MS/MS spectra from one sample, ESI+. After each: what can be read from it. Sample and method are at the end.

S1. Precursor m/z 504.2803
tall (> 40 %) at m/z 147.1169 [C11H15+] 187.1482 [C14H19+] 247.1692 [C16H23O2+].
medium (10–40 %) at m/z 81.0700 [C6H9+] 89.0598 [C4H9O2+] 91.0543 [C7H7+] 93.0699 [C7H9+] 95.0855 [C7H11+] 105.0699 [C8H9+] 107.0855 [C8H11+] 119.0856 [C9H11+] 121.1012 [C9H13+] 131.0855 [C10H11+] 133.1012 145.1012 [C11H13+] 159.1169 [C12H15+] 169.1012 [C13H13+] 185.1325 [C14H17+] 201.1637 [C15H21+] 211.1482 [C16H19+] 229.1588 [C16H21O+] 307.1901 [C18H27O4+].
-> C24H42NO10+; most likely C24H38O10 as [M+NH4]+. No structure assigned. It comes off at 334 s.

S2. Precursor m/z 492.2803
tall (> 40 %) at m/z 119.0855 [C9H11+] 175.1482 [C13H19+].
medium (10–40 %) at m/z 81.0700 [C6H9+] 91.0542 [C7H7+] 93.0699 [C7H9+] 95.0855 [C7H11+] 105.0699 [C8H9+] 107.0855 [C8H11+] 121.1011 [C9H13+] 133.1012 147.1168 [C11H15+] 235.1692 [C15H23O2+] 295.1898 [C17H27O4+].
short (≤ 10 %) at m/z 67.0545 [C5H7+] 79.0544 [C6H7+] 109.1012 [C8H13+] 176.1515 355.2115 [C19H31O6+].
-> C23H42NO10+; most likely C23H38O10 as [M+NH4]+. No structure assigned. It comes off at 335 s.

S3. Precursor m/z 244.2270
tall (> 40 %) at m/z 202.2165 [C12H28NO+].
medium (10–40 %) at m/z 184.2060 [C12H26N+] 226.2167 [C14H28NO+] 244.2270 [C14H30NO2+ precursor].
short (≤ 10 %) at m/z 62.0604 [C2H8NO+] 87.0441 [C4H7O2+] 203.2200.
-> C14H30NO2+; most likely C14H29NO2 as [M+H]+. No structure assigned. Likely class: Carboxylic acids and derivatives. It comes off at 335 s.
Structure candidates for C14H29NO2 [M+H]+, most likely first: CCCCCCCCCCN(CCO)C(C)=O (in silico) 0.21; something else 0.79

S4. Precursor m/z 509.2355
tall (> 40 %) at m/z 99.0441 [C5H7O2+] 135.0805 [C9H11O+] 509.2354 [C24H38NaO10+ precursor].
medium (10–40 %) at m/z 79.0544 [C6H7+] 81.0337 [C5H5O+] 81.0700 [C6H9+] 93.0699 [C7H9+] 95.0856 [C7H11+] 107.0856 [C8H11+] 116.0706 118.0862 119.0854 [C9H11+] 133.1012 147.1170 [C11H15+] 187.1482 [C14H19+] 195.1018 [C11H15O3+] 323.2580 [C20H35O3+] 329.1722 [C18H26NaO4+] 389.1936 [C20H30NaO6+] 449.2141 [C22H34NaO8+].
short (≤ 10 %) at m/z 145.1013 [C11H13+] 337.2737 [C21H37O3+].
-> C24H38NaO10+; most likely C24H38O10 as [M+Na]+. No structure assigned. It comes off at 337 s.

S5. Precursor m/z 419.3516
tall (> 40 %) at m/z 81.0700 [C6H9+] 95.0855 [C7H11+] 107.0855 [C8H11+] 109.1012 [C8H13+] 119.0855 [C9H11+] 121.1012 [C9H13+] 161.1325 [C12H17+] 383.3310 [C27H43O+].
medium (10–40 %) at m/z 85.0649 [C5H9O+] 93.0699 [C7H9+] 105.0699 [C8H9+] 123.1168 [C9H15+] 133.1011 135.1168 [C10H15+] 149.1325 [C11H17+] 162.1358 163.1483 [C12H19+] 179.1430 201.1637 [C15H21+] 255.2106 283.2424 401.3414 [C27H45O2+].
-> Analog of Panaxadiol (CC1(C)CCCC(C)(C2CCC3(C)C2C(O)CC2C4(C)CCC(O)C(C)(C)C4CCC23C)O1); mass difference -42.0470, -C3H6. Formula C27H46O3, [M+H]+. The formula is firmer than the structure. It comes off at 337 s.

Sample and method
Species: Homo sapiens
Mass spectrometer: Q Exactive
Study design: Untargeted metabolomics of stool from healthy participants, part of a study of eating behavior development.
Material: stool
Method: C18 RP-UHPLC, Q Exactive, positive mode
Clinical group: healthy
Extract: ethanol-water (9:1)
Study: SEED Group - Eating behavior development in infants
Tags: Metabolomics
Repository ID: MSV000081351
